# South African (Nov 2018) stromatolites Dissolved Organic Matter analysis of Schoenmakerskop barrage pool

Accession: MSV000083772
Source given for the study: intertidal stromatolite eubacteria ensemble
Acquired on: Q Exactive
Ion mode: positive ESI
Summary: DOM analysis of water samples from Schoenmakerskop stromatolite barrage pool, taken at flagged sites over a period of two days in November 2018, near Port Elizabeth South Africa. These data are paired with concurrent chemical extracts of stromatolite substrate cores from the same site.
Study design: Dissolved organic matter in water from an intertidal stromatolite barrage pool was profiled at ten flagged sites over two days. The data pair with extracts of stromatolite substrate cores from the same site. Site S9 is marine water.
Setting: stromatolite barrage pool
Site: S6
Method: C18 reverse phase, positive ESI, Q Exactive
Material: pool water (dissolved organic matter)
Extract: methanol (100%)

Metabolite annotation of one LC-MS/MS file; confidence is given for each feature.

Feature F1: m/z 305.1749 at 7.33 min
above 33% of base peak: m/z 263.1643 [C16H23O3+] / 305.1743 [precursor]
8-33%: m/z 107.0856 [C8H11+] / 109.0649 [C7H9O+] / 147.0806 [C10H11O+] / 151.0755 [C9H11O2+] / 207.1016 [C12H15O3+] / 227.1432 [C16H19O+] / 245.1539 [C16H21O2+] / 287.1640 [C18H23O3+]
Call: The ion is C18H25O4+. (p = 1.00)

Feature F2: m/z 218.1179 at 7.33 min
above 33% of base peak: m/z 190.0863 [C11H12NO2+] / 218.1177 [precursor]
8-33%: m/z 144.0444 [C9H6NO+] / 147.0440 [C9H7O2+] / 162.0550 [C9H8NO2+]
below 8%: m/z 119.0492 [C8H7O+] / 147.0804 [C10H11O+]
Call: C13H16NO2+; most likely C13H15NO2 as [M+H]+. No structure assigned. (p = 0.89).
Chance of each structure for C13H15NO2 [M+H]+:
2,4-diethoxyquinoline, CCOc1cc(OCC)c2ccccc2n1, p=0.22
none of these, p=0.78

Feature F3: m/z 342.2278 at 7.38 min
above 33% of base peak: m/z 214.1803 [C12H24NO2+]
8-33%: m/z 226.1440 [C12H20NO3+] / 289.1803 [C18H25O3+] / 307.1541 / 307.1906 [C18H27O4+]
below 8%: m/z 95.0855 [C7H11+] / 99.0441 [C5H7O2+] / 107.0856 [C8H11+] / 116.1071 / 196.1697 [C12H22NO+]
Call: Tentative composition C18H32NO5+. (p = 0.82)

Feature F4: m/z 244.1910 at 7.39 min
above 33% of base peak: m/z 226.1801 [C13H24NO2+]
8-33%: m/z 81.0700 [C6H9+] / 163.1481 [C12H19+] / 180.1746 [C12H22N+]
below 8%: m/z 83.0856 [C6H11+] / 95.0855 [C7H11+] / 107.0855 [C8H11+] / 121.1011 / 181.1585 [C12H21O+] / 208.1695 [C13H22NO+]
Call: C13H26NO3+; most likely C13H25NO3 as [M+H]+. No structure assigned. (p = 0.99).
Chance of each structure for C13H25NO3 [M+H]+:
13-amino-13-oxotridecanoic acid, NC(=O)CCCCCCCCCCCC(=O)O (in silico), p=0.21
none of these, p=0.79

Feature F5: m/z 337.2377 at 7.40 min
above 33% of base peak: m/z 337.2369 [precursor]
8-33%: m/z 151.0755 [C9H11O2+] / 235.1330 [C14H19O3+]
below 8%: m/z 95.0856 [C7H11+] / 97.0285 [C5H5O2+] / 107.0855 [C8H11+] / 109.0648 [C7H9O+] / 189.1272 [C13H17O+] / 207.1379 [C13H19O2+] / 319.2263 [C20H31O3+]
Call: The ion is C20H33O4+. (p = 0.98)

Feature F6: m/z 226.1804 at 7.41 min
above 33% of base peak: m/z 163.1481 [C12H19+] / 180.1747 [C12H22N+] / 226.1802 [precursor]
8-33%: m/z 81.0700 [C6H9+] / 83.0856 [C6H11+] / 95.0855 [C7H11+] / 97.1012 [C7H13+] / 107.0855 [C8H11+] / 121.1012 / 181.1586 [C12H21O+]
Call: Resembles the [M+H-H2O]+ spectrum of Brassylic acid (O=C(O)CCCCCCCCCCCC(=O)O, m/z 227.1642); the precursor differs by +HN -O. That gives C13H24NO2+. Probably O replaced by NH (such as acid to amide); the site is not known. The link is tentative. May be an in-source fragment of F4.

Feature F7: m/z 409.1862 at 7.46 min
above 33% of base peak: m/z 119.0857 [C9H11+] / 133.1012 / 135.1167 [C10H15+] / 161.1326 [C12H17+] / 177.0910 [C11H13O2+] / 189.1277 [C13H17O+] / 205.1225 [C13H17O2+] / 233.1171 [C14H17O3+]
8-33%: m/z 107.0855 [C8H11+] / 135.0804 [C9H11O+]
Call: C21H29O8+; most likely C21H28O8 as [M+H]+. No structure assigned. (p = 0.80)

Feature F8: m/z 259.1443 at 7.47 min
above 33% of base peak: m/z 231.1494 [C14H19N2O+] / 259.1447 [precursor]
8-33%: m/z 189.1024 [C11H13N2O+]
below 8%: m/z 122.0600 [C7H8NO+] / 133.1012 / 138.0913 [C8H12NO+] / 173.1325 [C13H17+] / 203.1545 [C13H19N2+] / 214.1225 [C14H16NO+] / 216.1409
Call: C15H19N2O2+; most likely C15H18N2O2 as [M+H]+. No structure assigned. (p = 0.88)

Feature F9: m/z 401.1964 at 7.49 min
above 33% of base peak: m/z 401.1960 [precursor]
8-33%: m/z 189.0911 [C12H13O2+] / 359.1853 [C21H27O5+] / 383.1862 [C23H27O5+]
below 8%: m/z 95.0856 [C7H11+] / 107.0856 [C8H11+] / 119.0855 [C9H11+] / 161.0961 [C11H13O+] / 355.1909 [C22H27O4+] / 365.1752 [C23H25O4+]
Call: The ion is C23H29O6+. (p = 0.99)

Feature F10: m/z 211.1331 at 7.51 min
above 33% of base peak: m/z 121.0648 [C8H9O+] / 121.1012 / 123.1168 [C9H15+] / 133.1012 / 151.1118 [C10H15O+]
8-33%: m/z 95.0856 [C7H11+] / 107.0855 [C8H11+] / 161.0961 [C11H13O+] / 179.1067 [C11H15O2+] / 193.1223 [C12H17O2+]
Call: C12H19O3+; most likely C12H18O3 as [M+H]+. No structure assigned. (p = 0.86)

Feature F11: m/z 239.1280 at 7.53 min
above 33% of base peak: m/z 105.0335 [C7H5O+] / 163.0753 [C10H11O2+]
8-33%: m/z 83.0856 [C6H11+] / 107.0855 [C8H11+] / 111.0804 [C7H11O+] / 121.0648 [C8H9O+] / 179.1066 [C11H15O2+] / 181.0859 [C10H13O3+] / 197.1169 [C11H17O3+] / 239.1271 [precursor]
Call: C13H19O4+; most likely C13H18O4 as [M+H]+. No structure assigned. Class: Benzene and substituted derivatives. (p = 0.98)

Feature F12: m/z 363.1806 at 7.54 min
above 33% of base peak: m/z 95.0855 [C7H11+] / 107.0855 [C8H11+] / 119.0856 [C9H11+] / 299.1643 [C19H23O3+] / 317.1748 [C19H25O4+] / 345.1695 [C20H25O5+] / 363.1790 [precursor]
8-33%: m/z 109.1012 [C8H13+] / 123.0803 / 133.1013
Call: C20H27O6+; most likely C20H26O6 as [M+H]+. No structure assigned. (p = 0.91)

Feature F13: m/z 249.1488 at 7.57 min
above 33% of base peak: m/z 207.1016 [C12H15O3+] / 249.1486 [precursor]
8-33%: m/z 175.0755 [C11H11O2+] / 189.1274 [C13H17O+] / 194.0938 [C11H14O3+•] / 203.0703 / 203.1431 [C14H19O+] / 217.1224 [C14H17O2+] / 231.1379 [C15H19O2+]
below 8%: m/z 123.0441 [C7H7O2+]
Call: The ion is C15H21O3+. (p = 1.00)

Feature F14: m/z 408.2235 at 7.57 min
above 33% of base peak: m/z 83.0493 [C5H7O+] / 101.0598 [C5H9O2+]
8-33%: m/z 87.0442 [C4H7O2+] / 169.0860 [C9H13O3+] / 183.1017 [C10H15O3+] / 187.0965 [C9H15O4+]
below 8%: m/z 105.0546 [C4H9O3+] / 205.1069 [C9H17O5+] / 287.1488 [C14H23O6+] / 373.2015
Call: C18H34NO9+; most likely C18H30O9 as [M+NH4]+. No structure assigned. Class: Carboxylic acids and derivatives. (p = 0.99)

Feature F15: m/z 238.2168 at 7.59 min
above 33% of base peak: m/z 206.1904 [C14H24N+] / 238.2166 [precursor]
8-33%: m/z 180.1747 [C12H22N+]
below 8%: m/z 95.0856 / 107.0855 / 108.0809 [C7H10N+] / 180.1101
Call: The ion is C15H28NO+. (p = 1.00)

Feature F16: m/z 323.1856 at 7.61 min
above 33% of base peak: m/z 81.0701 [C6H9+] / 95.0855 [C7H11+] / 97.0285 [C5H5O2+] / 107.0855 [C8H11+] / 109.1013 [C8H13+] / 151.0754 [C9H11O2+] / 193.1223 [C12H17O2+] / 287.1640 [C18H23O3+] / 305.1747 [C18H25O4+] / 323.1851 [precursor]
Call: The ion is C18H27O5+. (p = 1.00)

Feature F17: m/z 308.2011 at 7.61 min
above 33% of base peak: m/z 100.0757 [C5H10NO+] / 143.0856 [C11H11+] / 308.2010 [precursor]
8-33%: m/z 91.0543 [C7H7+]
below 8%: m/z 88.0758 / 105.0699 / 128.0619 / 132.0655 / 181.1012 [C14H13+] / 290.1825
Call: The ion is C21H26NO+. (p = 1.00).
Chance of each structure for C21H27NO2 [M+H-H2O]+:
CCC(=O)N(C)CC(C)C(O)(Cc1ccccc1)c1ccccc1, p=0.04
3-methyl-4-morpholin-4-yl-1,2-diphenylbutan-2-ol, CC(CN1CCOCC1)C(O)(Cc1ccccc1)c1ccccc1, p=0.03
Norpropoxyphene, CCC(=O)OC(Cc1ccccc1)(c1ccccc1)C(C)CNC, p=0.03
none of these, p=0.90

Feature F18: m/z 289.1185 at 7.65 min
above 33% of base peak: m/z 289.1183 [precursor]
8-33%: m/z 243.1136 [C14H15N2O2+] / 271.1080 [C15H15N2O3+]
below 8%: m/z 135.0804 [C9H11O+] / 186.0550 [C11H8NO2+] / 188.0942 [C11H12N2O+•] / 203.1187 [C12H15N2O+] / 229.0978 [C13H13N2O2+] / 261.1238 [C14H17N2O3+] / 271.1684
Call: C15H17N2O4+; most likely C15H16N2O4 as [M+H]+. No structure assigned. (p = 0.98)

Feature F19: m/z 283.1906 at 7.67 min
above 33% of base peak: m/z 205.1587 [C14H21O+] / 219.1744 [C15H23O+] / 247.1694 [C16H23O2+] / 265.1798 [C16H25O3+]
8-33%: m/z 145.1012 [C11H13+] / 159.1169 / 201.1638 [C15H21+]
below 8%: m/z 107.0855 [C8H11+] / 121.1012 / 191.1067
Call: C16H27O4+; most likely C16H26O4 as [M+H]+. No structure assigned. (p = 0.98)

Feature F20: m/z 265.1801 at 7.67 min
above 33% of base peak: m/z 145.1011 [C11H13+] / 159.1169 [C12H15+] / 191.1066 [C12H15O2+] / 205.1226 [C13H17O2+] / 205.1587 [C14H21O+] / 247.1329 / 247.1693 [C16H23O2+] / 265.1798 [precursor]
8-33%: m/z 119.0855 [C9H11+] / 219.1381 [C14H19O2+]
Call: The ion is C16H25O3+. (p = 0.99)
